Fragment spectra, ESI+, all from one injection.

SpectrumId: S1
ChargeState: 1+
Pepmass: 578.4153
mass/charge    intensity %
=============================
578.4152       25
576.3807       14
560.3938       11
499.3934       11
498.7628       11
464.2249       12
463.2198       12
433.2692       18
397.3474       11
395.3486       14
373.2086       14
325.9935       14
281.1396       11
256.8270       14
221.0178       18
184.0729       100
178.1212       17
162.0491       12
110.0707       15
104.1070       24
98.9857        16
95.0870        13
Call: [M+H]+ of LPC 22:1, C30H60NO7P (rule-based lipid annotation). Retention time: 8.3 min.
Annotated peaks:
- m/z 578.4152 C30H61NO7P+ precursor
- m/z 499.3934 C29H56O4P+ (loss of CH5NO3)
- m/z 433.2692 C22H42O6P+ (loss of C8H19NO)
- m/z 397.3474 C28H45O+ (loss of C2H16NO6P)
- m/z 184.0729 C5H15NO4P+
- m/z 104.1070 C5H14NO+

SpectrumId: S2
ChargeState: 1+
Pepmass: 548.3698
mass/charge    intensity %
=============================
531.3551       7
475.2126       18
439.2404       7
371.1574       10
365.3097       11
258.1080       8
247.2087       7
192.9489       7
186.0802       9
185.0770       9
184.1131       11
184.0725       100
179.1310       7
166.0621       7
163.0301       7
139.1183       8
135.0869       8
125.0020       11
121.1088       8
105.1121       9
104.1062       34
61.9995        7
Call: Lipid: LPC 20:2 (C28H54NO7P, [M+H]+). Double-bond position and branching are not determined. Retention time: 7.0 min.
Annotated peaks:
- m/z 365.3097 C26H39N+•
- m/z 184.1131 C13H14N+
- m/z 184.0725 C5H15NO4P+
- m/z 166.0621 C5H13NO3P+
- m/z 104.1062 C5H14NO+

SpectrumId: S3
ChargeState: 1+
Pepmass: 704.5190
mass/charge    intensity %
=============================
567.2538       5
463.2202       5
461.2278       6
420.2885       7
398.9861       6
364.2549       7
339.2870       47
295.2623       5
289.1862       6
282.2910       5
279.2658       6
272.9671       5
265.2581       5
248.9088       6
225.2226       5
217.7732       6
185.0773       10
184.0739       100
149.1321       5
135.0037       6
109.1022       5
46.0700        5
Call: phosphatidylcholine; PC 30:1; C38H74NO8P; [M+H]+. Sum composition; the individual chains are not resolved. Retention time: 8.2 min.
Annotated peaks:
- m/z 420.2885 C21H43NO5P+
- m/z 339.2870 C21H39O3+
- m/z 295.2623 C19H35O2+
- m/z 225.2226 C15H29O+
- m/z 184.0739 C5H15NO4P+
- m/z 149.1321 C11H17+
- m/z 109.1022 C8H13+

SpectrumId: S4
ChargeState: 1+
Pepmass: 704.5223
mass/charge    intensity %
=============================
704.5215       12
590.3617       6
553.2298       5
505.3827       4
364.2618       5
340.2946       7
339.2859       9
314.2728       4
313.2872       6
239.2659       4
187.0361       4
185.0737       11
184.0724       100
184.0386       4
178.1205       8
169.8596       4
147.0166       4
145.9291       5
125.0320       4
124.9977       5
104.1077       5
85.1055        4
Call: phosphatidylcholine; PC 30:1; C38H74NO8P; [M+H]+. Only the total of carbons and double bonds is known. Retention time: 8.6 min.
Annotated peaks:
- m/z 704.5215 C38H75NO8P+ precursor
- m/z 313.2872 C23H37+
- m/z 184.0724 C5H15NO4P+
- m/z 184.0386 C11H6NO2+
- m/z 104.1077 C5H14NO+

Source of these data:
Species: Homo sapiens
Mass spectrometer: maXis
Material: sputum
Method: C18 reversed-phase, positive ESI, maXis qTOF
Dataset: Cross Sectional CF Sputum Samples
